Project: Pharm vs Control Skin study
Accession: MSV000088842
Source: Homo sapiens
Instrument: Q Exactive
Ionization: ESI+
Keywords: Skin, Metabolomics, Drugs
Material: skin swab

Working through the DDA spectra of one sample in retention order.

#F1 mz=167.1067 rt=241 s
- [55.0184]=9 "C3H3O+ (C7H12O lost)"
- [55.0547]=7 "C4H7+ (C6H8O2 lost)"
- [57.0703]=7 "C4H9+ (C6H6O2 lost)"
- [69.0701]=8 "C5H9+ (C5H6O2 lost)"
- [71.0495]=13 "C4H7O+ (C6H8O lost)"
- [79.0544]=34 "C6H7+ (C4H8O2 lost)"
- [81.0701]=37 "C6H9+ (C4H6O2 lost)"
- [83.0494]=9 "C5H7O+ (C5H8O lost)"
- [84.9600]=35
- [85.0650]=55 "C5H9O+ (C5H6O lost)"
- [91.0543]=20 "C7H7+ (C3H8O2 lost)"
- [93.0700]=45 "C7H9+ (C3H6O2 lost)"
- [95.0492]=13 "C6H7O+ (C4H8O lost)"
- [95.0857]=17 "C7H11+ (C3H4O2 lost)"
- [97.0649]=15 "C6H9O+ (C4H6O lost)"
- [97.1012]=7 "C7H13+ (C3H2O2 lost)"
- [102.9703]=7
- [105.0699]=14 "C8H9+ (C2H6O2 lost)"
- [107.0493]=8 "C7H7O+ (C3H8O lost)"
- [107.0857]=100 "C8H11+ (C2H4O2 lost)"
- [109.0650]=86 "C7H9O+ (C3H6O lost)"
- [109.1014]=7 "C8H13+ (C2H2O2 lost)"
- [111.0807]=12 "C7H11O+ (C3H4O lost)"
- [121.0649]=16 "C8H9O+ (C2H6O lost)"
- [121.1013]=64 "C9H13+ (CH2O2 lost)"
- [123.0441]=12 "C7H7O2+ (C3H8 lost)"
- [123.0807]=23
- [123.1171]=11 "C9H15+ (CO2 lost)"
- [125.0600]=17 "C7H9O2+ (C3H6 lost)"
- [125.0963]=26 "C8H13O+ (C2H2O lost)"
- [131.0855]=22 "C10H11+ (2 H2O lost)"
- [139.0761]=10 "C8H11O2+ (C2H4 lost)"
- [149.0598]=25
- [149.0961]=49 "C10H13O+ (H2O lost)"
- [152.0476]=8
- [167.1069]=58 "C10H15O2+ (precursor)"
Call: Ion formula C10H15O2+; adduct and structure open.

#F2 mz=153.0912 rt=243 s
- [55.0182]=5 "C3H3O+ (C6H10O lost)"
- [55.0547]=10 "C4H7+ (C5H6O2 lost)"
- [65.0391]=17 "C5H5+ (C4H8O2 lost)"
- [67.0547]=12 "C5H7+ (C4H6O2 lost)"
- [69.0339]=15 "C4H5O+ (C5H8O lost)"
- [69.0704]=8 "C5H9+ (C4H4O2 lost)"
- [71.0492]=4
- [79.0545]=37 "C6H7+ (C3H6O2 lost)"
- [81.0334]=6 "C5H5O+ (C4H8O lost)"
- [81.0702]=17 "C6H9+ (C3H4O2 lost)"
- [83.0493]=10 "C5H7O+ (C4H6O lost)"
- [91.0542]=9 "C7H7+ (C2H6O2 lost)"
- [93.0337]=20 "C6H5O+ (C3H8O lost)"
- [93.0700]=47 "C7H9+ (C2H4O2 lost)"
- [95.0492]=64 "C6H7O+ (C3H6O lost)"
- [95.0861]=6 "C7H11+ (C2H2O2 lost)"
- [97.0287]=22 "C5H5O2+ (C4H8 lost)"
- [97.0649]=7 "C6H9O+ (C3H4O lost)"
- [97.1013]=5 "C7H13+ (C2O2 lost)"
- [107.0492]=5 "C7H7O+ (C2H6O lost)"
- [107.0856]=54 "C8H11+ (CH2O2 lost)"
- [109.0649]=32 "C7H9O+ (C2H4O lost)"
- [110.0362]=7
- [111.0442]=100 "C6H7O2+ (C3H6 lost)"
- [111.0805]=52 "C7H11O+ (C2H2O lost)"
- [117.0699]=11 "C9H9+ (2 H2O lost)"
- [121.0648]=5 "C8H9O+ (CH4O lost)"
- [125.0599]=67 "C7H9O2+ (C2H4 lost)"
- [125.0964]=36 "C8H13O+ (CO lost)"
- [135.0804]=35 "C9H11O+ (H2O lost)"
- [135.1169]=10
- [153.0912]=56 "C9H13O2+ (precursor)"
Call: C9H13O2+; most likely C9H12O2 as [M+H]+. No structure assigned.
Possible structures for C9H12O2 [M+H]+ (probability): 2-Propenyl 2,4-hexadienoate, C=CCOC(=O)C=CC=CC, p=13% | other, p=87%

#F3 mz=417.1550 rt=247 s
- [67.0545]=11 "C5H7+"
- [71.0492]=5 "C4H7O+"
- [81.0702]=12 "C6H9+"
- [91.8908]=8
- [93.0699]=11 "C7H9+"
- [95.0491]=8 "C6H7O+"
- [95.0853]=6 "C7H11+"
- [97.1013]=14 "C7H13+"
- [99.0448]=8 "C5H7O2+"
- [107.0496]=7 "C7H7O+"
- [107.0858]=11 "C8H11+"
- [109.0653]=9 "C7H9O+"
- [109.1013]=27 "C8H13+"
- [111.0805]=7 "C7H11O+"
- [121.0652]=7 "C8H9O+"
- [125.0966]=21 "C8H13O+"
- [145.0651]=7 "C10H9O+"
- [145.1008]=6 "C11H13+"
- [167.0706]=100 "C9H11O3+"
- [171.1023]=8 "C9H15O3+"
- [173.0604]=14 "C11H9O2+"
- [181.0495]=67 "C9H9O4+"
- [189.1121]=8 "C9H17O4+"
- [191.0703]=41 "C11H11O3+"
- [227.1285]=26 "C12H19O4+ (C10H6O4 lost)"
- [233.0818]=12 "C13H13O4+ (C9H12O4 lost)"
- [387.1452]=10 "C21H23O7+ (CH2O lost)"
- [406.8747]=7
- [417.1560]=15 "C22H25O8+ (precursor)"
Call: Ion formula C22H25O8+; adduct and structure open. Likely class: Furanoid lignans.

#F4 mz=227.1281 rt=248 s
- [85.0650]=3
- [93.0700]=2
- [95.0493]=100 "C6H7O+ (C6H12O3 lost)"
- [97.1013]=2
- [99.0442]=4
- [99.0805]=2
- [107.0857]=2
- [109.1014]=4
- [123.0806]=3
- [125.0963]=3
- [151.1120]=67 "C10H15O+ (C2H4O3 lost)"
- [209.1539]=11
- [227.1282]=5 "C12H19O4+ (precursor)"
Call: Ion formula C12H19O4+; adduct and structure open.

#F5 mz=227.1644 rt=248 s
- [95.0493]=100 "C6H7O+ (C7H16O2 lost)"
- [97.1014]=2
- [99.0442]=4
- [107.0855]=3
- [109.1013]=5 "C8H13+ (C5H10O3 lost)"
- [123.0804]=3
- [125.0964]=5 "C8H13O+ (C5H10O2 lost)"
- [151.1120]=66 "C10H15O+ (C3H8O2 lost)"
- [191.1432]=2
- [209.1540]=11 "C13H21O2+ (H2O lost)"
- [227.1636]=2 "C13H23O3+ (precursor)"
Call: Ion formula C13H23O3+; adduct and structure open.

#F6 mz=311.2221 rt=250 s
- [67.0546]=40 "C5H7+"
- [71.0860]=80 "C5H11+"
- [79.0545]=22 "C6H7+"
- [81.0702]=35 "C6H9+"
- [85.0650]=26 "C5H9O+"
- [91.0541]=25 "C7H7+"
- [93.0700]=51 "C7H9+"
- [95.0856]=51 "C7H11+"
- [99.0805]=78 "C6H11O+"
- [107.0857]=39 "C8H11+"
- [109.0650]=22 "C7H9O+"
- [109.1014]=52 "C8H13+"
- [111.0807]=27 "C7H11O+"
- [119.0856]=25 "C9H11+ (C9H20O4 lost)"
- [121.1012]=35 "C9H13+ (C9H18O4 lost)"
- [123.0804]=25
- [125.0961]=29 "C8H13O+ (C10H18O3 lost)"
- [127.1118]=41 "C8H15O+ (C10H16O3 lost)"
- [131.0856]=21 "C10H11+ (C8H20O4 lost)"
- [133.1013]=54 "C10H13+ (C8H18O4 lost)"
- [135.1166]=21 "C10H15+ (C8H16O4 lost)"
- [137.0962]=29 "C9H13O+ (C9H18O3 lost)"
- [139.1120]=39
- [141.0909]=55 "C8H13O2+ (C10H18O2 lost)"
- [149.0961]=32 "C10H13O+ (C8H18O3 lost)"
- [151.1118]=49 "C10H15O+ (C8H16O3 lost)"
- [155.1068]=42
- [159.1173]=39
- [161.0963]=35 "C11H13O+ (C7H18O3 lost)"
- [167.1072]=23 "C10H15O2+ (C8H16O2 lost)"
- [177.1276]=50 "C12H17O+ (C6H14O3 lost)"
- [179.1070]=67 "C11H15O2+ (C7H16O2 lost)"
- [183.1018]=26
- [257.1894]=25 "C18H25O+ (3 H2O lost)"
- [275.2008]=84 "C18H27O2+ (2 H2O lost)"
- [293.2110]=100 "C18H29O3+ (H2O lost)"
Call: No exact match. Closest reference: FA 18:2;O ([M+H]+ 297.2424), shifted by +13.9793 (+O -H2). (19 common, 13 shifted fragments) Ion C18H31O4+, neutral C18H30O4. Treat the relationship as a lead only.

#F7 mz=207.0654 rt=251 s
- [79.0546]=2 "C6H7+ (C5H4O4 lost)"
- [91.0544]=13 "C7H7+ (C4H4O4 lost)"
- [93.0700]=4 "C7H9+ (C4H2O4 lost)"
- [95.0491]=2 "C6H7O+ (C5H4O3 lost)"
- [95.0855]=3
- [99.0440]=2 "C5H7O2+ (C6H4O2 lost)"
- [105.0700]=3 "C8H9+ (C3H2O4 lost)"
- [107.0857]=3 "C8H11+ (C3O4 lost)"
- [109.0649]=3 "C7H9O+ (C4H2O3 lost)"
- [119.0492]=23 "C8H7O+ (C3H4O3 lost)"
- [119.0858]=4 "C9H11+ (C2O4 lost)"
- [121.0650]=5 "C8H9O+ (C3H2O3 lost)"
- [121.1010]=2
- [123.0443]=6 "C7H7O2+ (C4H4O2 lost)"
- [123.0803]=5
- [133.0649]=4 "C9H9O+ (C2H2O3 lost)"
- [136.0520]=7 "C8H8O2+•"
- [137.0602]=3 "C8H9O2+ (C3H2O2 lost)"
- [146.0361]=3
- [147.0443]=29 "C9H7O2+ (C2H4O2 lost)"
- [147.0803]=3
- [147.1169]=3
- [149.0235]=4 "C8H5O3+ (C3H6O lost)"
- [149.0600]=5 "C9H9O2+ (C2H2O2 lost)"
- [149.0964]=10
- [151.0755]=18 "C9H11O2+ (C2O2 lost)"
- [161.0597]=2 "C10H9O2+ (CH2O2 lost)"
- [161.0958]=2
- [163.0394]=3 "C9H7O3+ (C2H4O lost)"
- [164.0470]=28 "C9H8O3+•"
- [174.0311]=5 "C10H6O3+•"
- [177.0550]=4 "C10H9O3+ (CH2O lost)"
- [179.0704]=35 "C10H11O3+ (CO lost)"
- [189.1272]=3
- [192.0419]=13 "C10H8O4+•"
- [207.0654]=100 "C11H11O4+ (precursor)"
Call: Ion formula C11H11O4+; adduct and structure open.

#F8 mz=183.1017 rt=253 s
- [55.0548]=7 "C4H7+ (C6H8O3 lost)"
- [67.0546]=25 "C5H7+ (C5H8O3 lost)"
- [69.0339]=21 "C4H5O+ (C6H10O2 lost)"
- [69.0703]=10 "C5H9+ (C5H6O3 lost)"
- [71.0495]=18 "C4H7O+ (C6H8O2 lost)"
- [72.0812]=9
- [79.0545]=9 "C6H7+ (C4H8O3 lost)"
- [81.0701]=30 "C6H9+ (C4H6O3 lost)"
- [83.0494]=8 "C5H7O+ (C5H8O2 lost)"
- [85.0286]=11 "C4H5O2+ (C6H10O lost)"
- [85.0649]=12 "C5H9O+ (C5H6O2 lost)"
- [91.0543]=12 "C7H7+ (C3H8O3 lost)"
- [93.0699]=37 "C7H9+ (C3H6O3 lost)"
- [95.0492]=96 "C6H7O+ (C4H8O2 lost)"
- [95.0857]=83 "C7H11+ (C3H4O3 lost)"
- [97.0649]=40 "C6H9O+ (C4H6O2 lost)"
- [99.0440]=35 "C5H7O2+ (C5H8O lost)"
- [99.0806]=8 "C6H11O+ (C4H4O2 lost)"
- [105.0701]=10 "C8H9+ (C2H6O3 lost)"
- [109.0650]=15 "C7H9O+ (C3H6O2 lost)"
- [109.1013]=53 "C8H13+ (C2H2O3 lost)"
- [113.9638]=13
- [119.0857]=39 "C9H11+ (CH2O2 + H2O lost)"
- [123.0443]=100 "C7H7O2+ (C3H8O lost)"
- [123.0805]=83
- [123.1170]=9
- [125.0598]=71 "C7H9O2+ (C3H6O lost)"
- [133.0286]=11
- [137.0963]=72 "C9H13O+ (CH2O2 lost)"
- [139.1121]=9 "C9H15O+ (CO2 lost)"
- [140.0470]=28 "C7H8O3+•"
- [147.0803]=27 "C10H11O+ (2 H2O lost)"
- [155.0705]=30 "C8H11O3+ (C2H4 lost)"
- [155.1069]=18 "C9H15O2+ (CO lost)"
- [165.0912]=93 "C10H13O2+ (H2O lost)"
- [183.1016]=36 "C10H15O3+ (precursor)"
Call: Ion formula C10H15O3+; adduct and structure open.

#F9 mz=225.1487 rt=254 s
- [55.0548]=7 "C4H7+ (C9H14O3 lost)"
- [57.0704]=7 "C4H9+ (C9H12O3 lost)"
- [67.0547]=10 "C5H7+ (C8H14O3 lost)"
- [81.0703]=12 "C6H9+ (C7H12O3 lost)"
- [83.0493]=10 "C5H7O+ (C8H14O2 lost)"
- [85.0649]=26 "C5H9O+ (C8H12O2 lost)"
- [93.0701]=13 "C7H9+ (C6H12O3 lost)"
- [95.0493]=8 "C6H7O+ (C7H14O2 lost)"
- [95.0856]=31 "C7H11+ (C6H10O3 lost)"
- [99.0440]=13 "C5H7O2+ (C8H14O lost)"
- [99.0805]=7 "C6H11O+ (C7H10O2 lost)"
- [105.0700]=21 "C8H9+ (C5H12O3 lost)"
- [107.0857]=20 "C8H11+ (C5H10O3 lost)"
- [109.0649]=48 "C7H9O+ (C6H12O2 lost)"
- [109.1014]=9 "C8H13+ (C5H8O3 lost)"
- [113.0598]=22 "C6H9O2+ (C7H12O lost)"
- [119.0857]=24 "C9H11+ (C4H10O3 lost)"
- [121.1013]=17 "C9H13+ (C4H8O3 lost)"
- [123.0806]=13
- [123.1169]=11 "C9H15+ (C4H6O3 lost)"
- [125.0963]=10 "C8H13O+ (C5H8O2 lost)"
- [133.1011]=9 "C10H13+ (C3H8O3 lost)"
- [137.0960]=14 "C9H13O+ (C4H8O2 lost)"
- [139.1120]=21 "C9H15O+ (C4H6O2 lost)"
- [147.1167]=32 "C11H15+ (C2H6O3 lost)"
- [149.0963]=30 "C10H13O+ (C3H8O2 lost)"
- [155.0338]=7
- [155.1068]=13 "C9H15O2+ (C4H6O lost)"
- [161.1324]=11 "C12H17+ (CH2O2 + H2O lost)"
- [165.1276]=100 "C11H17O+ (C2H4O2 lost)"
- [167.1068]=40 "C10H15O2+ (C3H6O lost)"
- [179.1072]=8 "C11H15O2+ (C2H6O lost)"
- [181.1227]=7 "C11H17O2+ (C2H4O lost)"
- [189.1276]=16 "C13H17O+ (2 H2O lost)"
- [207.1384]=34 "C13H19O2+ (H2O lost)"
- [225.1482]=10 "C13H21O3+ (precursor)"
Call: Ion formula C13H21O3+; adduct and structure open.

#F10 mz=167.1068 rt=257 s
- [55.0184]=5 "C3H3O+ (C7H12O lost)"
- [55.0547]=5 "C4H7+ (C6H8O2 lost)"
- [57.0704]=8 "C4H9+ (C6H6O2 lost)"
- [67.0548]=5 "C5H7+ (C5H8O2 lost)"
- [69.0703]=8 "C5H9+ (C5H6O2 lost)"
- [79.0544]=21 "C6H7+ (C4H8O2 lost)"
- [81.0700]=23 "C6H9+ (C4H6O2 lost)"
- [83.0495]=12 "C5H7O+ (C5H8O lost)"
- [83.0858]=5 "C6H11+ (C4H4O2 lost)"
- [84.9598]=54
- [85.0650]=37 "C5H9O+ (C5H6O lost)"
- [91.0542]=9 "C7H7+ (C3H8O2 lost)"
- [91.8900]=7
- [93.0700]=33 "C7H9+ (C3H6O2 lost)"
- [95.0490]=5 "C6H7O+ (C4H8O lost)"
- [95.0855]=17 "C7H11+ (C3H4O2 lost)"
- [97.0648]=13 "C6H9O+ (C4H6O lost)"
- [102.9705]=7
- [105.0700]=8 "C8H9+ (C2H6O2 lost)"
- [107.0857]=100 "C8H11+ (C2H4O2 lost)"
- [109.0650]=55 "C7H9O+ (C3H6O lost)"
- [111.0442]=10 "C6H7O2+ (C4H8 lost)"
- [111.0805]=8 "C7H11O+ (C3H4O lost)"
- [121.0652]=9 "C8H9O+ (C2H6O lost)"
- [121.1014]=46 "C9H13+ (CH2O2 lost)"
- [123.0804]=21
- [123.1165]=5 "C9H15+ (CO2 lost)"
- [125.0598]=7 "C7H9O2+ (C3H6 lost)"
- [125.0964]=27 "C8H13O+ (C2H2O lost)"
- [131.0858]=16 "C10H11+ (2 H2O lost)"
- [139.1124]=9 "C9H15O+ (CO lost)"
- [139.1225]=7
- [149.0600]=12
- [149.0963]=30 "C10H13O+ (H2O lost)"
- [149.1332]=5
- [167.1069]=58 "C10H15O2+ (precursor)"
Call: Ion formula C10H15O2+; adduct and structure open.

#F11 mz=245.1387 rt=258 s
- [55.0548]=23 "C4H7+ (C8H14O5 lost)"
- [57.0340]=15 "C3H5O+ (C9H16O4 lost)"
- [58.9319]=4
- [67.0546]=16 "C5H7+ (C7H14O5 lost)"
- [69.0340]=8 "C4H5O+ (C8H16O4 lost)"
- [69.0704]=7 "C5H9+ (C7H12O5 lost)"
- [79.0544]=9 "C6H7+ (C6H14O5 lost)"
- [81.0701]=10 "C6H9+ (C6H12O5 lost)"
- [83.0858]=29 "C6H11+ (C6H10O5 lost)"
- [85.0646]=6
- [90.9373]=5
- [91.8914]=10
- [93.0699]=12 "C7H9+ (C5H12O5 lost)"
- [97.1013]=100 "C7H13+ (C5H8O5 lost)"
- [107.0856]=20 "C8H11+ (C4H10O5 lost)"
- [109.0648]=6
- [125.0335]=6
- [125.0962]=92 "C8H13O+ (C4H8O4 lost)"
- [135.0808]=15 "C9H11O+ (C3H10O4 lost)"
- [143.1062]=6
- [153.0909]=8 "C9H13O2+ (C3H8O3 lost)"
- [171.1015]=33 "C9H15O3+ (C3H6O2 lost)"
- [189.1122]=70 "C9H17O4+ (C3H4O lost)"
- [227.1283]=7
- [245.1382]=87 "C12H21O5+ (precursor)"
Call: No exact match. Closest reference: Diethyl 2-methyl-3-oxosuccinate, CCOC(=O)C(=O)C(C)C(=O)OCC ([M+H]+ 203.0914), shifted by +42.0470 (+C3H6). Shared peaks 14, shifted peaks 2. So [M+H]+ of C12H20O5. The scaffold is a hypothesis.

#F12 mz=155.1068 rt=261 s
- [55.0547]=13 "C4H7+ (C5H8O2 lost)"
- [57.0340]=5 "C3H5O+ (C6H10O lost)"
- [59.0496]=4
- [67.0546]=100 "C5H7+ (C4H8O2 lost)"
- [69.0703]=3
- [71.0496]=9 "C4H7O+ (C5H8O lost)"
- [78.1006]=2
- [79.0543]=2
- [81.0337]=2
- [81.0701]=22 "C6H9+ (C3H6O2 lost)"
- [83.0856]=4
- [85.0285]=3
- [85.0650]=6 "C5H9O+ (C4H6O lost)"
- [91.0543]=5 "C7H7+ (C2H8O2 lost)"
- [93.0700]=7 "C7H9+ (C2H6O2 lost)"
- [95.0492]=11 "C6H7O+ (C3H8O lost)"
- [95.0856]=25 "C7H11+ (C2H4O2 lost)"
- [97.0648]=9 "C6H9O+ (C3H6O lost)"
- [99.0442]=6 "C5H7O2+ (C4H8 lost)"
- [99.0803]=2
- [107.0856]=2
- [109.0648]=9 "C7H9O+ (C2H6O lost)"
- [109.1012]=45 "C8H13+ (CH2O2 lost)"
- [111.0441]=3
- [111.0806]=5 "C7H11O+ (C2H4O lost)"
- [113.9635]=5
- [119.0859]=3
- [123.0440]=2
- [127.1117]=2
- [137.0959]=7 "C9H13O+ (H2O lost)"
- [155.1064]=9 "C9H15O2+ (precursor)"
Call: C9H15O2+; most likely C9H14O2 as [M+H]+. No structure assigned.

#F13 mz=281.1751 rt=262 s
- [59.0496]=39 "C3H7O+"
- [69.0702]=11 "C5H9+"
- [71.0494]=18 "C4H7O+"
- [71.0858]=18 "C5H11+"
- [81.0701]=25 "C6H9+"
- [83.0491]=11 "C5H7O+ (C11H18O3 lost)"
- [83.0858]=11 "C6H11+ (C10H14O4 lost)"
- [93.0701]=13 "C7H9+ (C9H16O4 lost)"
- [95.0491]=31 "C6H7O+ (C10H18O3 lost)"
- [95.0856]=18 "C7H11+ (C9H14O4 lost)"
- [97.0647]=10 "C6H9O+ (C10H16O3 lost)"
- [97.1014]=7 "C7H13+ (C9H12O4 lost)"
- [99.0440]=100 "C5H7O2+ (C11H18O2 lost)"
- [99.0806]=9 "C6H11O+ (C10H14O3 lost)"
- [105.0697]=9 "C8H9+ (C8H16O4 lost)"
- [107.0856]=19 "C8H11+ (C8H14O4 lost)"
- [109.0651]=19 "C7H9O+ (C9H16O3 lost)"
- [109.1013]=19 "C8H13+ (C8H12O4 lost)"
- [111.0808]=20 "C7H11O+ (C9H14O3 lost)"
- [119.0853]=11 "C9H11+ (C7H14O4 lost)"
- [121.0648]=11 "C8H9O+ (C8H16O3 lost)"
- [121.1013]=16 "C9H13+ (C7H12O4 lost)"
- [123.0806]=21
- [127.0746]=8 "C7H11O2+ (C9H14O2 lost)"
- [133.1013]=9 "C10H13+ (C6H12O4 lost)"
- [135.0809]=17 "C9H11O+ (C7H14O3 lost)"
- [149.0966]=8 "C10H13O+ (C6H12O3 lost)"
- [151.0761]=8 "C9H11O2+ (C7H14O2 lost)"
- [153.0910]=13 "C9H13O2+ (C7H12O2 lost)"
- [161.0961]=9 "C11H13O+ (C5H12O3 lost)"
- [165.1279]=14 "C11H17O+ (C5H8O3 lost)"
- [193.0861]=27 "C11H13O3+ (C5H12O lost)"
- [245.1542]=10 "C16H21O2+ (2 H2O lost)"
- [263.1642]=43 "C16H23O3+ (H2O lost)"
- [263.1970]=9
- [281.1738]=14 "C16H25O4+ (precursor)"
Call: C16H25O4+; most likely C16H24O4 as [M+H]+. No structure assigned.
Possible structures for C16H24O4 [M+H]+ (probability): 7-Acetoxy-2E,4E,6E-tetradecatrienoic acid, CCCCCCCC(=CC=CC=CC(=O)O)OC(C)=O, p=5% | 5-Acetoxy-tetradeca-2E,4E,6E-trienoic acid, CCCCCCCC=CC(=CC=CC(=O)O)OC(C)=O, p=4% | prop-2-enyl (E)-7-hex-5-enoyloxyhept-5-enoate, C=CCCCC(=O)OCC=CCCCC(=O)OCC=C, p=4% | other, p=87%

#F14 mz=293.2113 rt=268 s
- [55.0547]=22 "C4H7+"
- [57.0704]=14 "C4H9+"
- [67.0546]=26 "C5H7+"
- [79.0544]=19 "C6H7+"
- [81.0701]=26 "C6H9+"
- [83.0856]=12 "C6H11+"
- [85.0649]=14 "C5H9O+"
- [91.0544]=14 "C7H7+"
- [93.0699]=22 "C7H9+"
- [95.0491]=29 "C6H7O+ (C12H22O2 lost)"
- [95.0857]=20 "C7H11+ (C11H18O3 lost)"
- [97.1013]=14 "C7H13+ (C11H16O3 lost)"
- [105.0700]=20 "C8H9+ (C10H20O3 lost)"
- [107.0492]=29 "C7H7O+ (C11H22O2 lost)"
- [107.0856]=37 "C8H11+ (C10H18O3 lost)"
- [109.0652]=10 "C7H9O+ (C11H20O2 lost)"
- [109.1013]=20 "C8H13+ (C10H16O3 lost)"
- [119.0857]=23 "C9H11+ (C9H18O3 lost)"
- [121.1013]=15 "C9H13+ (C9H16O3 lost)"
- [123.0805]=11
- [125.0962]=22 "C8H13O+ (C10H16O2 lost)"
- [131.0857]=12 "C10H11+ (C8H18O3 lost)"
- [133.1012]=20 "C10H13+ (C8H16O3 lost)"
- [135.0807]=11 "C9H11O+ (C9H18O2 lost)"
- [137.0963]=19 "C9H13O+ (C9H16O2 lost)"
- [145.1010]=15 "C11H13+ (C7H16O3 lost)"
- [147.1171]=23 "C11H15+ (C7H14O3 lost)"
- [149.0963]=44 "C10H13O+ (C8H16O2 lost)"
- [151.1120]=22 "C10H15O+ (C8H14O2 lost)"
- [159.1169]=12 "C12H15+ (C6H14O3 lost)"
- [163.1117]=22 "C11H15O+ (C7H14O2 lost)"
- [173.1322]=12 "C13H17+ (C5H12O3 lost)"
- [191.1428]=13 "C13H19O+ (C5H10O2 lost)"
- [257.1903]=16 "C18H25O+ (2 H2O lost)"
- [275.2007]=100 "C18H27O2+ (H2O lost)"
- [293.2110]=38 "C18H29O3+ (precursor)"
Call: Ion formula C18H29O3+; adduct and structure open.

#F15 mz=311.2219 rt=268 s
- [67.0547]=26 "C5H7+"
- [71.0494]=26 "C4H7O+"
- [71.0858]=18 "C5H11+"
- [79.0548]=16 "C6H7+"
- [81.0701]=33 "C6H9+"
- [83.0857]=27 "C6H11+"
- [85.0653]=15 "C5H9O+"
- [93.0700]=33 "C7H9+"
- [95.0492]=22 "C6H7O+"
- [95.0855]=29 "C7H11+"
- [97.1013]=28 "C7H13+"
- [99.0440]=27 "C5H7O2+"
- [99.0806]=21 "C6H11O+"
- [107.0854]=27 "C8H11+"
- [109.1010]=30 "C8H13+"
- [119.0860]=15 "C9H11+ (C9H20O4 lost)"
- [121.1014]=24 "C9H13+ (C9H18O4 lost)"
- [123.0808]=15
- [125.0962]=45 "C8H13O+ (C10H18O3 lost)"
- [127.1119]=69 "C8H15O+ (C10H16O3 lost)"
- [133.1012]=17 "C10H13+ (C8H18O4 lost)"
- [135.1170]=18 "C10H15+ (C8H16O4 lost)"
- [145.1018]=15 "C11H13+ (C7H18O4 lost)"
- [147.1167]=23 "C11H15+ (C7H16O4 lost)"
- [149.0963]=17 "C10H13O+ (C8H18O3 lost)"
- [153.0912]=17 "C9H13O2+ (C9H18O2 lost)"
- [155.1069]=62 "C9H15O2+ (C9H16O2 lost)"
- [163.1118]=37 "C11H15O+ (C7H16O3 lost)"
- [165.1279]=24 "C11H17O+ (C7H14O3 lost)"
- [189.1129]=15 "C9H17O4+ (C9H14 lost)"
- [209.1172]=40 "C12H17O3+ (C6H14O lost)"
- [237.1126]=29
- [251.2005]=21 "C16H27O2+ (C2H4O2 lost)"
- [275.2006]=40 "C18H27O2+ (2 H2O lost)"
- [293.2110]=100 "C18H29O3+ (H2O lost)"
- [311.2231]=27 "C18H31O4+ (precursor)"
Call: Ion formula C18H31O4+; adduct and structure open.

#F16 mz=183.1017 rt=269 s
- [55.0547]=7 "C4H7+ (C6H8O3 lost)"
- [57.0341]=30 "C3H5O+ (C7H10O2 lost)"
- [67.0546]=30 "C5H7+ (C5H8O3 lost)"
- [69.0338]=8 "C4H5O+ (C6H10O2 lost)"
- [71.0496]=18 "C4H7O+ (C6H8O2 lost)"
- [72.0811]=10
- [81.0701]=29 "C6H9+ (C4H6O3 lost)"
- [83.0494]=9 "C5H7O+ (C5H8O2 lost)"
- [85.0286]=16 "C4H5O2+ (C6H10O lost)"
- [85.0651]=24 "C5H9O+ (C5H6O2 lost)"
- [93.0700]=33 "C7H9+ (C3H6O3 lost)"
- [95.0492]=100 "C6H7O+ (C4H8O2 lost)"
- [95.0856]=66 "C7H11+ (C3H4O3 lost)"
- [97.0650]=45 "C6H9O+ (C4H6O2 lost)"
- [99.0443]=25 "C5H7O2+ (C5H8O lost)"
- [99.0802]=7 "C6H11O+ (C4H4O2 lost)"
- [105.0701]=8 "C8H9+ (C2H6O3 lost)"
- [109.0648]=13 "C7H9O+ (C3H6O2 lost)"
- [109.1014]=26 "C8H13+ (C2H2O3 lost)"
- [113.0599]=11 "C6H9O2+ (C4H6O lost)"
- [113.9640]=25
- [119.0859]=36 "C9H11+ (CH2O2 + H2O lost)"
- [123.0441]=95 "C7H7O2+ (C3H8O lost)"
- [123.0805]=76
- [125.0597]=78 "C7H9O2+ (C3H6O lost)"
- [127.0756]=10 "C7H11O2+ (C3H4O lost)"
- [131.9747]=7
- [133.0285]=12
- [137.0963]=61 "C9H13O+ (CH2O2 lost)"
- [140.0466]=27 "C7H8O3+•"
- [147.0809]=24 "C10H11O+ (2 H2O lost)"
- [147.1171]=11
- [155.0705]=29 "C8H11O3+ (C2H4 lost)"
- [155.1066]=20 "C9H15O2+ (CO lost)"
- [165.0911]=76 "C10H13O2+ (H2O lost)"
- [183.1021]=43 "C10H15O3+ (precursor)"
Call: Ion formula C10H15O3+; adduct and structure open.

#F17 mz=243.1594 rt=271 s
- [55.0548]=10 "C4H7+ (C9H16O4 lost)"
- [57.0341]=10 "C3H5O+ (C10H18O3 lost)"
- [59.0497]=17 "C3H7O+ (C10H16O3 lost)"
- [67.0546]=19 "C5H7+ (C8H16O4 lost)"
- [71.0497]=6 "C4H7O+ (C9H16O3 lost)"
- [71.0860]=6 "C5H11+ (C8H12O4 lost)"
- [78.0952]=5
- [78.0989]=5
- [81.0700]=32 "C6H9+ (C7H14O4 lost)"
- [83.0493]=12 "C5H7O+ (C8H16O3 lost)"
- [85.0286]=5 "C4H5O2+ (C9H18O2 lost)"
- [85.0648]=6 "C5H9O+ (C8H14O3 lost)"
- [91.0545]=18 "C7H7+ (C6H16O4 lost)"
- [93.0702]=16 "C7H9+ (C6H14O4 lost)"
- [95.0858]=8 "C7H11+ (C6H12O4 lost)"
- [99.0442]=11 "C5H7O2+ (C8H16O2 lost)"
- [99.0803]=11 "C6H11O+ (C7H12O3 lost)"
- [101.0598]=6 "C5H9O2+ (C8H14O2 lost)"
- [105.0699]=11 "C8H9+ (C5H14O4 lost)"
- [107.0855]=26 "C8H11+ (C5H12O4 lost)"
- [109.0648]=31 "C7H9O+ (C6H14O3 lost)"
- [109.1012]=47 "C8H13+ (C5H10O4 lost)"
- [111.0440]=6 "C6H7O2+ (C7H16O2 lost)"
- [119.0856]=7 "C9H11+ (C4H12O4 lost)"
- [123.0803]=12
- [123.1169]=16 "C9H15+ (C4H8O4 lost)"
- [125.0960]=6 "C8H13O+ (C5H10O3 lost)"
- [127.0754]=27 "C7H11O2+ (C6H12O2 lost)"
- [133.1013]=100 "C10H13+ (C3H10O4 lost)"
- [137.0598]=59
- [151.1120]=83 "C10H15O+ (C3H8O3 lost)"
- [155.0701]=18 "C8H11O3+ (C5H12O lost)"
- [173.0823]=17
- [179.1065]=21 "C11H15O2+ (C2H8O2 lost)"
- [197.1531]=19 "C12H21O2+ (CH2O2 lost)"
- [225.1496]=5 "C13H21O3+ (H2O lost)"
Call: C13H23O4+; most likely C13H22O4 as [M+H]+. No structure assigned.

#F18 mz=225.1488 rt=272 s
- [55.0548]=10 "C4H7+ (C9H14O3 lost)"
- [67.0546]=33 "C5H7+ (C8H14O3 lost)"
- [69.0703]=13 "C5H9+ (C8H12O3 lost)"
- [71.0495]=15 "C4H7O+ (C9H14O2 lost)"
- [79.0545]=14 "C6H7+ (C7H14O3 lost)"
- [81.0700]=44 "C6H9+ (C7H12O3 lost)"
- [83.0493]=23 "C5H7O+ (C8H14O2 lost)"
- [85.0650]=17 "C5H9O+ (C8H12O2 lost)"
- [91.0545]=33 "C7H7+ (C6H14O3 lost)"
- [93.0699]=32 "C7H9+ (C6H12O3 lost)"
- [95.0492]=17 "C6H7O+ (C7H14O2 lost)"
- [95.0861]=20 "C7H11+ (C6H10O3 lost)"
- [97.0650]=10 "C6H9O+ (C7H12O2 lost)"
- [99.0441]=28 "C5H7O2+ (C8H14O lost)"
- [99.0805]=10 "C6H11O+ (C7H10O2 lost)"
- [105.0700]=31 "C8H9+ (C5H12O3 lost)"
- [107.0855]=32 "C8H11+ (C5H10O3 lost)"
- [109.0649]=20 "C7H9O+ (C6H12O2 lost)"
- [109.1014]=69 "C8H13+ (C5H8O3 lost)"
- [119.0858]=21 "C9H11+ (C4H10O3 lost)"
- [121.1013]=16 "C9H13+ (C4H8O3 lost)"
- [123.0804]=16
- [123.1171]=29 "C9H15+ (C4H6O3 lost)"
- [133.1014]=100 "C10H13+ (C3H8O3 lost)"
- [137.0603]=12 "C8H9O2+ (C5H12O lost)"
- [137.0963]=18 "C9H13O+ (C4H8O2 lost)"
- [149.0962]=18 "C10H13O+ (C3H8O2 lost)"
- [151.1120]=46 "C10H15O+ (C3H6O2 lost)"
- [161.0961]=15 "C11H13O+ (C2H8O2 lost)"
- [165.1278]=12 "C11H17O+ (C2H4O2 lost)"
- [167.1068]=12 "C10H15O2+ (C3H6O lost)"
- [179.1068]=26 "C11H15O2+ (C2H6O lost)"
- [189.1274]=10 "C13H17O+ (2 H2O lost)"
- [207.1019]=11
- [207.1380]=35 "C13H19O2+ (H2O lost)"
- [225.1491]=17 "C13H21O3+ (precursor)"
Call: C13H21O3+; most likely C13H20O3 as [M+H]+. No structure assigned.
